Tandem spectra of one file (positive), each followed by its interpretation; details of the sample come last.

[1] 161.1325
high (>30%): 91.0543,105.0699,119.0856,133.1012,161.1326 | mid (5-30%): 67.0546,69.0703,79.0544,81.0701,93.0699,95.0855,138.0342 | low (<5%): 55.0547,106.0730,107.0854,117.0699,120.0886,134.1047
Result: Ion formula C12H17+; adduct and structure open. Retention 281 s.

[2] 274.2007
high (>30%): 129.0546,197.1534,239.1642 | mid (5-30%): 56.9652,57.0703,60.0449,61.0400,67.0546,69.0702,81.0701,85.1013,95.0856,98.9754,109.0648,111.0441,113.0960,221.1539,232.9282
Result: Ion formula C14H28NO4+; adduct and structure open. Retention 292 s.

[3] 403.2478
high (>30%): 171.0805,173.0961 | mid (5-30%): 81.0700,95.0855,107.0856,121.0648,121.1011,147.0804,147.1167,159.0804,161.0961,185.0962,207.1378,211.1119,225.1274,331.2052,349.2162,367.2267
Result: Likely formula C24H34O5 ([M+H]+, ion C24H35O5+). Likely class: Steroids and steroid derivatives. Retention 271 s.

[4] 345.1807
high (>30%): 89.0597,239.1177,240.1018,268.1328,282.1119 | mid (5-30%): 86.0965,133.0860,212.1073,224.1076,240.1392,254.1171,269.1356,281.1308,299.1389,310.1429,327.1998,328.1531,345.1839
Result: Ion formula C19H25N2O4+; adduct and structure open. Retention 166 s.

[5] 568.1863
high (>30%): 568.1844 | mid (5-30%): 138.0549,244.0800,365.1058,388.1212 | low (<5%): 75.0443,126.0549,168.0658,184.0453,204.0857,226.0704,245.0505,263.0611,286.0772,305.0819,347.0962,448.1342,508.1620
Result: Ion formula C20H35NNaO16+; adduct and structure open. Retention 19 s.

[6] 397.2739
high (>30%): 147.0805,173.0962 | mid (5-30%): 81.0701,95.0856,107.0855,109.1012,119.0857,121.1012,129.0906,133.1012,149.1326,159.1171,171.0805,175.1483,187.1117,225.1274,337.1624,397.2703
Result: Precursor ion composition C26H37O3+; no structure assigned. Retention 254 s.

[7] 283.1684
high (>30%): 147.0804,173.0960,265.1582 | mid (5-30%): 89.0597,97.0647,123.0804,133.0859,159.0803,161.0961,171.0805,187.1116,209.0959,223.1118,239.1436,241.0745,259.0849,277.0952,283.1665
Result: Ion formula C19H23O2+; adduct and structure open. Retention 221 s.

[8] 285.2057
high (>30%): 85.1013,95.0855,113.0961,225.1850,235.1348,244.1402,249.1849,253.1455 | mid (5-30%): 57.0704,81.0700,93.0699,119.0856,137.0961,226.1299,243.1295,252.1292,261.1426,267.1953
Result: Ion formula C16H29O4+; adduct and structure open. Retention 261 s.
Chance of each structure for C16H28O4 [M+H]+: 8% Koninginin A, CCCCCCC1OC23OC1CCC2C(O)CCC3O; 3% 10-Hexyl-11,12-dioxatricyclo[7.2.1.01,6]dodecane-2,3-diol, CCCCCCC1OC23OC1CCC2CCC(O)C3O; 89% not listed

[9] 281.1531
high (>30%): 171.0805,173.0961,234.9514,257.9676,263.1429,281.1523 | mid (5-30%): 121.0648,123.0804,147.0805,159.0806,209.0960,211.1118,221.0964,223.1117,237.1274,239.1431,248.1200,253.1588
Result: Ion formula C19H21O2+; adduct and structure open. Retention 188 s.
Chance of each structure: 21% CC12C=CC(=O)C=C1C=CC1C2CC(O)C2(C)C(=O)CCC12 as [M+H-H2O]+; 11% CC12C=CC(=O)C=C1C=CC1=C2CCC2(C)C(=O)CCC12 as [M+H]+; 3% CC12C=CC(=O)C=C1C=CC1C2CCC2(C)C(=O)CCC12O as [M+H-H2O]+ (in silico); 65% not listed

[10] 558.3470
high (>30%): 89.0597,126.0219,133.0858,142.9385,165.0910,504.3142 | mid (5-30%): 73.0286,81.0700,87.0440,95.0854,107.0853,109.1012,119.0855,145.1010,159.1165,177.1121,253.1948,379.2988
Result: Likely formula C29H51NO7S ([M+H]+, ion C29H52NO7S+). Retention 277 s.

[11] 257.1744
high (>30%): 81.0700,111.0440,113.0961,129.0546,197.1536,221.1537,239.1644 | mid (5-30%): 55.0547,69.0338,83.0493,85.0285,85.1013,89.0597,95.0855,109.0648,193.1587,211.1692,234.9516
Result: Ion formula C14H25O4+; adduct and structure open. Retention 291 s.

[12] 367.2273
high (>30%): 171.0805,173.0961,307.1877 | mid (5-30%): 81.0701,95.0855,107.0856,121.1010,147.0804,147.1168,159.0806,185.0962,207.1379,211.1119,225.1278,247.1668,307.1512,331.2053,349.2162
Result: Ion formula C24H31O3+; adduct and structure open. Likely class: Steroids and steroid derivatives. Retention 271 s.

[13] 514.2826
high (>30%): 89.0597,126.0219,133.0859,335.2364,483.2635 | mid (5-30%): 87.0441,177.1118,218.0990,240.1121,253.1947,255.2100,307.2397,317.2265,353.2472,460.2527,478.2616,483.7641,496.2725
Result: Ion formula C26H44NO7S+; adduct and structure open. Retention 227 s.

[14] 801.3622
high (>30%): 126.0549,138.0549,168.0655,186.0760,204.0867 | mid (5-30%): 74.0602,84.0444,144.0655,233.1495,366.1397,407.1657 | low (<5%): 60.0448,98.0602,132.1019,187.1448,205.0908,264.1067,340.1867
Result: Ion formula C32H57N4O19+; adduct and structure open. Likely class: Organooxygen compounds. Retention 34 s.

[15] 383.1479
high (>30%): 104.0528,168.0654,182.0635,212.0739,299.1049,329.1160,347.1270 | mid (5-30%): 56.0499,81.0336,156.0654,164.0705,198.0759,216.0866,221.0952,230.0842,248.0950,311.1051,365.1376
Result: Likely formula C14H26N2O8S ([M+H]+, ion C14H27N2O8S+). Retention 24 s.
Chance of each structure for C14H26N2O8S [M+H]+: 9% CSCCC(NCC(=O)C(O)C(O)C(O)CO)C(=O)NC(C)C(=O)O (in silico); 3% CSCCC(NC(=O)C(C)NCC(=O)C(O)C(O)C(O)CO)C(=O)O (in silico); 88% not listed

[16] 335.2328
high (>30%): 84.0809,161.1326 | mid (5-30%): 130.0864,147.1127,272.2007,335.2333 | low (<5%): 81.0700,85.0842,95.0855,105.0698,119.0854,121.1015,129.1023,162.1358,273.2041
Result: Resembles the [M+H]+ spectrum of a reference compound (CCCCCCC(=O)NC(CCCCN)C(=O)O, m/z 259.2016); the precursor differs by +C6H4. That gives C19H30N2O3 ([M+H]+). Treat the relationship as a lead only. Retention 255 s.

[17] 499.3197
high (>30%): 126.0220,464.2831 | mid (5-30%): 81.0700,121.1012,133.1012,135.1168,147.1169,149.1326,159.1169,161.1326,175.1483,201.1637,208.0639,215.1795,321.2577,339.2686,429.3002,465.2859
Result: Ion formula probably C26H47N2O5S+. Retention 288 s.
Chance of each structure: 9% CC(CCC(=O)NCCS(=O)(=O)O)C1CCC2C3CC=C4CC(O)CCC4(C)C3CCC12C as [M+NH4]+; 3% CC(CCC(=O)NCCS(=O)(=O)O)C1CCC2C3C(O)CC4CC=CCC4(C)C3CCC12C as [M+NH4]+ (in silico); 3% CC(CCC(=O)NCCS(=O)(=O)O)C1CCC2C3C(O)CC4CC(N)CCC4(C)C3CCC12C as [M+H]+; 85% not listed

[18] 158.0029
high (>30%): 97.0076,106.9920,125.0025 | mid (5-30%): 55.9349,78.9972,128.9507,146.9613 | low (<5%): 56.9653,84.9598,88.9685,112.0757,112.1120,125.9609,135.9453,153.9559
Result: Not annotated. Retention 68 s.

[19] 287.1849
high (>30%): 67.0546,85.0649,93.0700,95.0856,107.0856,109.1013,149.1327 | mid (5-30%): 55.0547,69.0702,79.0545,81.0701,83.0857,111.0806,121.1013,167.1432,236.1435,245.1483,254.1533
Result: Likely formula C15H26O5 ([M+H]+, ion C15H27O5+). Retention 283 s.

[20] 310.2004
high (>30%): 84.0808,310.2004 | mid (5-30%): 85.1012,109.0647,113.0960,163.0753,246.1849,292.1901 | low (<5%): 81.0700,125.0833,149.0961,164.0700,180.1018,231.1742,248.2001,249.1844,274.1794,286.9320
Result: Ion formula probably C17H28NO4+. Retention 228 s.

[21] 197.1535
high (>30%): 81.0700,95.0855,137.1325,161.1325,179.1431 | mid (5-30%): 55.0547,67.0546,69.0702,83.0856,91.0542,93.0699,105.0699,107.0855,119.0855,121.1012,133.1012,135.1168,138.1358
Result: Ion formula C12H21O2+; adduct and structure open. Retention 281 s.

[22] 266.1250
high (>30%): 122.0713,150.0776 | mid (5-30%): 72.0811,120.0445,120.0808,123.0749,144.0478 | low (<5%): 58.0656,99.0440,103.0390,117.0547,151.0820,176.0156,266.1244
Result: Likely formula C11H15N5O3 ([M+H]+, ion C11H16N5O3+). Likely class: Purine nucleosides. Retention 31 s.

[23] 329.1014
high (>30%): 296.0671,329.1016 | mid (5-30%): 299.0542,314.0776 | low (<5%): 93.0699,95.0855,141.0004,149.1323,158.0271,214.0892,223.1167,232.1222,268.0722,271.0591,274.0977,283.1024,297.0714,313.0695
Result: Likely formula C18H16O6 ([M+H]+, ion C18H17O6+). Retention 275 s.

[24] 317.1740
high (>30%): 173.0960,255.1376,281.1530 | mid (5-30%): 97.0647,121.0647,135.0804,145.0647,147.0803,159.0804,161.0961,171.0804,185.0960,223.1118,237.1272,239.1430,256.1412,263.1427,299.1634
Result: Ion formula C19H25O4+; adduct and structure open. Retention 173 s.

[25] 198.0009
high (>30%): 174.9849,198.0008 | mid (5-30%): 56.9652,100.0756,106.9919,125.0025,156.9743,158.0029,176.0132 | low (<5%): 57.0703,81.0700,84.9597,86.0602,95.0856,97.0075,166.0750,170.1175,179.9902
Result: Unknown. Retention 219 s.

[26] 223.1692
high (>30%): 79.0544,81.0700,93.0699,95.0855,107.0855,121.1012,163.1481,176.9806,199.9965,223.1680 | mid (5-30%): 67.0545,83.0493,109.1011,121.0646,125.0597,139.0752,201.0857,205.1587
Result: Ion formula C14H23O2+; adduct and structure open. Retention 268 s.

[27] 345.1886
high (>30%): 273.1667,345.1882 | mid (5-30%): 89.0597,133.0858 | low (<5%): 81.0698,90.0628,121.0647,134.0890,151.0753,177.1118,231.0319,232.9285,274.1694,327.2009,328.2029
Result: Likely formula C15H30O7 ([M+Na]+, ion C15H30NaO7+). Retention 205 s.
Chance of each structure for C15H30O7 [M+Na]+: 40% CCCCOCCOCCOCCOCCOCCC(=O)O; 5% CC(O)COC(C)COC(C)COC(C)COCCC(=O)O; 4% CC(O)COC(C)COC(C)COC(C)COC(C)C(=O)O (in silico); 51% not listed

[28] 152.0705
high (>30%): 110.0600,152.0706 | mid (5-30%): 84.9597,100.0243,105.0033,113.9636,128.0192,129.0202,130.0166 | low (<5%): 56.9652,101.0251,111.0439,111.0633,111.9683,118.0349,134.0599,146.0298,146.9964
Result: Best structure, with high confidence: Acetaminophen, CC(=O)Nc1ccc(O)cc1 (C8H9NO2, [M+H]+). Likely class: Phenols. Retention 7 s.
Chance of each structure for C8H9NO2 [M+H]+: 91% Acetaminophen, CC(=O)Nc1ccc(O)cc1; 9% not listed

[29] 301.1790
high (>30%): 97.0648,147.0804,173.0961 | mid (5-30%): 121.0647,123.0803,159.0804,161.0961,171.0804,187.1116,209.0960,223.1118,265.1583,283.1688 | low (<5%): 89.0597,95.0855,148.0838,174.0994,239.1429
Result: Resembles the [M+H-H2O]+ spectrum of prednisolone (CC12C=CC(=O)C=C1CCC1C2C(O)CC2(C)C1CCC2(O)C(=O)CO, m/z 343.1904); the precursor differs by -C2H2O. That gives C19H25O3+. The link is tentative. Retention 220 s.

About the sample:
Organism or sample type: Homo sapiens
Mass spectrometer: Q Exactive
Study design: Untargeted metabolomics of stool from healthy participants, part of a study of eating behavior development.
Material: stool
Extract: ethanol-water (9:1)
Method: C18 RP-UHPLC, Q Exactive, positive mode
Clinical group: healthy
Project: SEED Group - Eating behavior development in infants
Tags: Metabolomics
